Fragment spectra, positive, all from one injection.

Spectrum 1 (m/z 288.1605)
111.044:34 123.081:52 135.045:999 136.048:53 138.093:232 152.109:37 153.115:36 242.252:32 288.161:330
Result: Tentative: Piperanine (C17H21NO3, [M+H]+), C1Oc2ccc(CCC=CC(=O)N3CCCCC3)cc2O1, or a close isomer. Eluted at 5.9 min.
Peaks:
  m/z 135.045 C8H7O2+ loss of C9H15NO
  m/z 138.093 C8H12NO+ loss of C9H10O2
  m/z 152.109 C9H14NO+ loss of C8H8O2
  m/z 288.161 C17H22NO3+ precursor

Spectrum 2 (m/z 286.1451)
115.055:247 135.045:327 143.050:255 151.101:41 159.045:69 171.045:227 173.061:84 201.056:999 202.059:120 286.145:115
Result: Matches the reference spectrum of Piperine. Formula C17H19NO3, ion [M+H]+, structure O=C(C=CC=Cc1ccc2c(c1)OCO2)N1CCCCC1. Regioisomers cannot be ruled out by MS2. Compound class: Alkaloids and derivatives. Eluted at 6.0 min.
Peaks:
  m/z 115.055 C9H7+ loss of C8H13NO3
  m/z 135.045 C8H7O2+ loss of C9H13NO
  m/z 143.050 C10H7O+ loss of C7H13NO2
  m/z 159.045 C10H7O2+ loss of C7H13NO
  m/z 171.045 C11H7O2+ loss of C6H13NO
  m/z 173.061 C11H9O2+ (*C=CC=Cc1ccc2c(c1)OCO2)
  m/z 201.056 C12H9O3+ (*C(=O)C=CC=Cc1ccc2c(c1)OCO2)
  m/z 286.145 C17H20NO3+ precursor

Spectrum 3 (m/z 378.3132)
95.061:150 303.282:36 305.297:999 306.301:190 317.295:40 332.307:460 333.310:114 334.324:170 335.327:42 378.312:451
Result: C22H40N3O2+; most likely C22H39N3O2 as [M+H]+. No structure assigned. Likely class: Carboxylic acids and derivatives. Eluted at 6.1 min.
Peaks:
  m/z 95.061 C5H7N2+
  m/z 305.297 C20H37N2+ loss of C2H3NO2
  m/z 317.295 C21H37N2+ loss of CH3NO2
  m/z 332.307 C21H38N3+ loss of CH2O2
  m/z 334.324 C21H40N3+ loss of CO2
  m/z 378.312 C22H40N3O2+ precursor
Structure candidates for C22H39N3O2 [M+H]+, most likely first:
  CCCCCCCCCCCCCCCC1NC(C(=O)O)Cc2[nH]cnc21 (in silico): 0.19
  not listed: 0.81

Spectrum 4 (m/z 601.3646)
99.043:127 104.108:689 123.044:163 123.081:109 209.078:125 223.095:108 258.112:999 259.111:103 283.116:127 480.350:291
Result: No confident match or formula. Eluted at 6.4 min.

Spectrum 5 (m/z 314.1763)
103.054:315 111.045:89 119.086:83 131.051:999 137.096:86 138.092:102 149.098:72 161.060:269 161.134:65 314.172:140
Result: Composition C19H24NO3+; not identified further. Likely class: Benzodioxoles. Eluted at 6.5 min.
Peaks:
  m/z 103.054 C8H7+
  m/z 111.045 C6H7O2+
  m/z 119.086 C9H11+ loss of C10H13NO3
  m/z 131.051 C9H7O+ loss of C10H17NO2
  m/z 137.096 C9H13O+ loss of C10H11NO2
  m/z 138.092 C8H12NO+ loss of C11H12O2
  m/z 149.098 C10H13O+ loss of C9H11NO2
  m/z 161.060 C10H9O2+ loss of C9H15NO
  m/z 161.134 C12H17+ loss of C7H7NO3

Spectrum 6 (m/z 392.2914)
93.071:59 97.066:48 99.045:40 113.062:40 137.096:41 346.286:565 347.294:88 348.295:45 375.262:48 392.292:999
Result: Formula C22H37N3O3 ([M+H]+), rings plus double bonds: 6. No structure assigned. Eluted at 6.5 min.
Peaks:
  m/z 93.071 C7H9+
  m/z 97.066 C6H9O+
  m/z 99.045 C5H7O2+
  m/z 113.062 C6H9O2+
  m/z 137.096 C9H13O+
  m/z 346.286 C21H36N3O+ loss of CH2O2
  m/z 347.294 C21H37N3O+•
  m/z 392.292 C22H38N3O3+ precursor

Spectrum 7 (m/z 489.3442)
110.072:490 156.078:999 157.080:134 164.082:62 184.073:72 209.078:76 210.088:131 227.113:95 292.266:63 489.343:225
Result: C27H45N4O4+; most likely C27H44N4O4 as [M+H]+. No structure assigned. Likely class: Carboxylic acids and derivatives. Eluted at 6.5 min.
Peaks:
  m/z 110.072 C5H8N3+
  m/z 156.078 C6H10N3O2+
  m/z 164.082 C8H10N3O+
  m/z 184.073 C7H10N3O3+
  m/z 210.088 C9H12N3O3+
  m/z 292.266 C19H34NO+ loss of C8H11N3O3
  m/z 489.343 C27H45N4O4+ precursor

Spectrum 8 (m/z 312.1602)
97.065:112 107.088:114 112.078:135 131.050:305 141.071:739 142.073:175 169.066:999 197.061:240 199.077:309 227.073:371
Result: Composition C19H22NO3+; not identified further. Likely class: Benzodioxoles. Eluted at 6.6 min.
Peaks:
  m/z 97.065 C6H9O+
  m/z 131.050 C9H7O+ loss of C10H15NO2
  m/z 141.071 C11H9+ loss of C8H13NO3
  m/z 169.066 C12H9O+ loss of C7H13NO2
  m/z 197.061 C13H9O2+ loss of C6H13NO
  m/z 199.077 C13H11O2+ loss of C6H11NO
  m/z 227.073 C14H11O3+ loss of C5H11N

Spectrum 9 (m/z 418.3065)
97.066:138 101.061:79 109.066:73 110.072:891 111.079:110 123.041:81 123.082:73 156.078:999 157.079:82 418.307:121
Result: C24H40N3O3+; most likely C24H39N3O3 as [M+H]+. No structure assigned. Eluted at 6.6 min.
Peaks:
  m/z 97.066 C6H9O+
  m/z 101.061 C5H9O2+
  m/z 109.066 C7H9O+
  m/z 110.072 C5H8N3+
  m/z 123.082 C8H11O+
  m/z 156.078 C6H10N3O2+
  m/z 418.307 C24H40N3O3+ precursor

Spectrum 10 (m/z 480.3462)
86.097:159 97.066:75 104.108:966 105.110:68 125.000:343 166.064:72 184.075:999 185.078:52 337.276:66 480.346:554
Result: C24H51NO6P+; most likely C24H50NO6P as [M+H]+. No structure assigned. Likely class: Glycerophospholipids. Eluted at 6.7 min.
Peaks:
  m/z 86.097 C5H12N+
  m/z 97.066 C6H9O+
  m/z 104.108 C5H14NO+
  m/z 125.000 C2H6O4P+
  m/z 166.064 C5H13NO3P+
  m/z 184.075 C5H15NO4P+
  m/z 337.276 C21H37O3+ loss of C3H14NO3P
  m/z 480.346 C24H51NO6P+ precursor

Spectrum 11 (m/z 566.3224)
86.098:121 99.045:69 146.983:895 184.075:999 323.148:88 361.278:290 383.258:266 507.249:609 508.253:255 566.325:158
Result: Composition C28H50NNaO7P+; not identified further. Likely class: Glycerophospholipids. Eluted at 6.7 min.
Peaks:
  m/z 86.098 C5H12N+
  m/z 99.045 C5H7O2+
  m/z 146.983 C2H5NaO4P+
  m/z 361.278 C23H37O3+
  m/z 507.249 C25H41NaO7P+ loss of C3H9N
  m/z 566.325 C28H50NNaO7P+ precursor

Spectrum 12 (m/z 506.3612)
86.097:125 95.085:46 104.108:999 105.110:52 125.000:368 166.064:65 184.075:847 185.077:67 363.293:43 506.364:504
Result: Lipid LPC O-18:2 (C26H52NO6P, [M+H]+); chains and positions are not fixed. Eluted at 7.0 min.
Peaks:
  m/z 86.097 C5H12N+
  m/z 95.085 C7H11+
  m/z 104.108 C5H14NO+
  m/z 125.000 C2H6O4P+
  m/z 166.064 C5H13NO3P+
  m/z 184.075 C5H15NO4P+
  m/z 363.293 C23H39O3+ loss of C3H14NO3P
  m/z 506.364 C26H53NO6P+ precursor

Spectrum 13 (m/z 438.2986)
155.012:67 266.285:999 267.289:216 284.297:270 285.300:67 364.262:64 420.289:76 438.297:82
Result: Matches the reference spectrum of LPE O-16:1: C21H44NO6P, ion [M+H]+. The chain is known only by its carbons and double bonds. (ether lysophosphatidylethanolamine). Eluted at 7.1 min.
Peaks:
  m/z 155.012 C3H8O5P+
  m/z 266.285 C18H36N+ loss of C3H9O6P
  m/z 284.297 C18H38NO+ loss of C3H7O5P
  m/z 364.262 C18H39NO4P+ loss of C3H6O2
  m/z 420.289 C21H43NO5P+ loss of H2O
  m/z 438.297 C21H45NO6P+ precursor

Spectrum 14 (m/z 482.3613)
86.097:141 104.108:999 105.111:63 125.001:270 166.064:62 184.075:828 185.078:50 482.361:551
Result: [M+H]+ of LPC O-16:0, C24H52NO6P; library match, given at the level the spectrum supports. Class: ether lysophosphatidylcholine. Eluted at 7.2 min.
Peaks:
  m/z 86.097 C5H12N+
  m/z 104.108 C5H14NO+
  m/z 125.001 C2H6O4P+
  m/z 166.064 C5H13NO3P+
  m/z 184.075 C5H15NO4P+
  m/z 482.361 C24H53NO6P+ precursor

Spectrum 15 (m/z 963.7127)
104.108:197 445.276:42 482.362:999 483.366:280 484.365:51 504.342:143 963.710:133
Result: Not annotated. Eluted at 7.2 min.

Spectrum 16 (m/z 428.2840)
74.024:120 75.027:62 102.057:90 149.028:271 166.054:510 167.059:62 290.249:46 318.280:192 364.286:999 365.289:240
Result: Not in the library, but it fragments like FA 18:2 amide of methionine offset by +15.9949 = +O. Likely C23H41NO4S, observed as [M+H]+. The link is tentative. Eluted at 7.2 min.
Peaks:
  m/z 102.057 C4H8NO2+
  m/z 149.028 C5H9O3S+
  m/z 166.054 C5H12NO3S+
  m/z 290.249 C19H32NO+ loss of C4H10O3S
  m/z 318.280 C21H36NO+ loss of C2H6O3S
  m/z 364.286 C22H38NO3+ loss of CH4OS

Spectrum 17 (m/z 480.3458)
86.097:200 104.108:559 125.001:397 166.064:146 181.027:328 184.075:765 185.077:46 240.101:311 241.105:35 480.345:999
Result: Composition C24H51NO6P+; not identified further. Likely class: Glycerophospholipids. Eluted at 7.3 min.
Peaks:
  m/z 86.097 C5H12N+
  m/z 104.108 C5H14NO+
  m/z 125.001 C2H6O4P+
  m/z 166.064 C5H13NO3P+
  m/z 181.027 C5H10O5P+
  m/z 184.075 C5H15NO4P+
  m/z 240.101 C8H19NO5P+
  m/z 480.345 C24H51NO6P+ precursor

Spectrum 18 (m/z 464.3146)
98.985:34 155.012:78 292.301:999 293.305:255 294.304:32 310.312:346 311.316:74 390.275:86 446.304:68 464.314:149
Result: C23H47NO6P+; most likely C23H46NO6P as [M+H]+. No structure assigned. Likely class: Glycerophospholipids. Eluted at 7.3 min.
Peaks:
  m/z 155.012 C3H8O5P+
  m/z 292.301 C20H38N+ loss of C3H9O6P
  m/z 310.312 C20H40NO+ loss of C3H7O5P
  m/z 446.304 C23H45NO5P+ loss of H2O
  m/z 464.314 C23H47NO6P+ precursor
Structure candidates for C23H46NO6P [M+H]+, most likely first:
  CCCCCC=CCC=CCCCCCCCCNCCOP(=O)(O)OCC(O)CO (in silico): 0.14
  not listed: 0.86

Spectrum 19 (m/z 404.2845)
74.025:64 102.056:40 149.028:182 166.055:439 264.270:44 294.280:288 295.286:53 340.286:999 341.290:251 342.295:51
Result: C21H42NO4S+; most likely C21H41NO4S as [M+H]+. No structure assigned. Likely class: Carboxylic acids and derivatives. Eluted at 7.4 min.
Peaks:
  m/z 74.025 C2H4NO2+
  m/z 102.056 C4H8NO2+
  m/z 149.028 C5H9O3S+
  m/z 166.055 C5H12NO3S+
  m/z 264.270 C18H34N+ loss of C3H8O4S
  m/z 294.280 C19H36NO+ loss of C2H6O3S
  m/z 340.286 C20H38NO3+ loss of CH4OS
Structure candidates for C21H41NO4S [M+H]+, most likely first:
  2-(hexadecanoylamino)-4-methylsulfinylbutanoic acid, CCCCCCCCCCCCCCCC(=O)NC(CCS(C)=O)C(=O)O (in silico): 0.14
  not listed: 0.86

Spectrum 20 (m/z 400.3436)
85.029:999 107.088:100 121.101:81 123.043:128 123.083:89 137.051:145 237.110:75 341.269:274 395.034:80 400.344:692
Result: Composition C23H46NO4+; not identified further. Likely class: Fatty Acyls. Eluted at 7.5 min.
Peaks:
  m/z 85.029 C4H5O2+
  m/z 121.101 C9H13+
  m/z 341.269 C20H37O4+ loss of C3H9N
  m/z 400.344 C23H46NO4+ precursor

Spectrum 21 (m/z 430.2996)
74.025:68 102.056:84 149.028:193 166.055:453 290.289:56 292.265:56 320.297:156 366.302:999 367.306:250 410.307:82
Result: C23H44NO4S+; most likely C23H43NO4S as [M+H]+. No structure assigned. Likely class: Carboxylic acids and derivatives. Eluted at 7.6 min.
Peaks:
  m/z 74.025 C2H4NO2+
  m/z 102.056 C4H8NO2+
  m/z 149.028 C5H9O3S+
  m/z 166.055 C5H12NO3S+
  m/z 292.265 C19H34NO+ loss of C4H10O3S
  m/z 320.297 C21H38NO+ loss of C2H6O3S
  m/z 366.302 C22H40NO3+ loss of CH4OS

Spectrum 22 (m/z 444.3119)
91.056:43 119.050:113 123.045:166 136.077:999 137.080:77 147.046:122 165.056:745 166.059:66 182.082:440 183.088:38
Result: C27H41NO4, seen as [M+H]+: FA 18:2 amide of tyrosine. (N-acyl amide). Eluted at 7.8 min.
Peaks:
  m/z 91.056 C7H7+
  m/z 119.050 C8H7O+
  m/z 123.045 C7H7O2+
  m/z 136.077 C8H10NO+
  m/z 147.046 C9H7O2+
  m/z 165.056 C9H9O3+
  m/z 182.082 C9H12NO3+

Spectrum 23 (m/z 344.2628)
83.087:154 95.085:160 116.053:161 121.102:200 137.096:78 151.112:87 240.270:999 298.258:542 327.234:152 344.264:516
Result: C19H38NO2S+; most likely C19H37NO2S as [M+H]+. No structure assigned. Likely class: Carboxylic acids and derivatives. Eluted at 7.8 min.
Peaks:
  m/z 83.087 C6H11+
  m/z 116.053 C5H10NS+
  m/z 121.102 C9H13+
  m/z 151.112 C10H15O+ loss of C9H23NOS
  m/z 240.270 C16H34N+ loss of C3H4O2S
  m/z 298.258 C18H36NS+ loss of CH2O2
  m/z 344.264 C19H38NO2S+ precursor
Structure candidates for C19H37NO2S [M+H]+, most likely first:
  CCCCCCCCCCCCCCCC1NC(C(=O)O)CS1 (in silico): 0.21
  not listed: 0.79

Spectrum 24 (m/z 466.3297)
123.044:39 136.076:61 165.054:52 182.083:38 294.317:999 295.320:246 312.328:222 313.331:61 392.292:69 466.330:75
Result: C23H49NO6P+; most likely C23H48NO6P as [M+H]+. No structure assigned. Likely class: Glycerophospholipids. Eluted at 7.8 min.
Peaks:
  m/z 136.076 C8H10NO+
  m/z 294.317 C20H40N+ loss of C3H9O6P
  m/z 312.328 C20H42NO+ loss of C3H7O5P
  m/z 466.330 C23H49NO6P+ precursor
Structure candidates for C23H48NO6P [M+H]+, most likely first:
  CCCCCCCCC=CCCCCCCCCNCCOP(=O)(O)OCC(O)CO (in silico): 0.09
  not listed: 0.91

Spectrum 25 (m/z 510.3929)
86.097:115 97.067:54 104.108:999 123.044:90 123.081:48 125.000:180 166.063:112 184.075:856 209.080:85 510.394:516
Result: [M+H]+ of C26H56NO6P. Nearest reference: LPC O-18:0; the fit is partial. Eluted at 7.9 min.
Peaks:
  m/z 86.097 C5H12N+
  m/z 104.108 C5H14NO+
  m/z 125.000 C2H6O4P+
  m/z 166.063 C5H13NO3P+
  m/z 184.075 C5H15NO4P+
  m/z 510.394 C26H57NO6P+ precursor

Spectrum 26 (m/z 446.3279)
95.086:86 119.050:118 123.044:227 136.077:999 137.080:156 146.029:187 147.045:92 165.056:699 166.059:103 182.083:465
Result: Composition C27H44NO4+; not identified further. Likely class: Carboxylic acids and derivatives. Eluted at 8.2 min.
Peaks:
  m/z 95.086 C7H11+
  m/z 119.050 C8H7O+
  m/z 123.044 C7H7O2+
  m/z 136.077 C8H10NO+
  m/z 147.045 C9H7O2+
  m/z 165.056 C9H9O3+
  m/z 182.083 C9H12NO3+

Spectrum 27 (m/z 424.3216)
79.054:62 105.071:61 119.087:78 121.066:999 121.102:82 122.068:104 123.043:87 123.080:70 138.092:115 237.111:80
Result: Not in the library, but it fragments like FA 20:4 amide of phenethylamine offset by +15.9949 = +O. So [M+H]+ of C28H41NO2. The link is tentative. Eluted at 8.2 min.
Peaks:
  m/z 79.054 C6H7+
  m/z 105.071 C8H9+
  m/z 119.087 C9H11+
  m/z 121.066 C8H9O+
  m/z 121.102 C9H13+
  m/z 138.092 C8H12NO+

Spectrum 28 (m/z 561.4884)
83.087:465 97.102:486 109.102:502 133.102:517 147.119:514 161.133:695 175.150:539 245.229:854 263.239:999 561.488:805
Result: Composition C36H65O4+; not identified further. Likely class: Fatty Acyls. Eluted at 8.5 min.
Peaks:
  m/z 83.087 C6H11+
  m/z 97.102 C7H13+
  m/z 109.102 C8H13+
  m/z 133.102 C10H13+
  m/z 147.119 C11H15+
  m/z 161.133 C12H17+
  m/z 175.150 C13H19+
  m/z 245.229 C18H29+
  m/z 263.239 C18H31O+
  m/z 561.488 C36H65O4+ precursor

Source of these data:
Species named by the depositors: Homo sapiens
Instrument: maXis
Study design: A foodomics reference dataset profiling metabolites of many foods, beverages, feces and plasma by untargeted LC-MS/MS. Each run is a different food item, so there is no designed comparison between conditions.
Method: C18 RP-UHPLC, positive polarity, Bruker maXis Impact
Extract: ethanol
Material: pork.salami
Dataset: CIAO C18-LC-MS/MS Positive Polarity
Tags: fecal, plasma, food
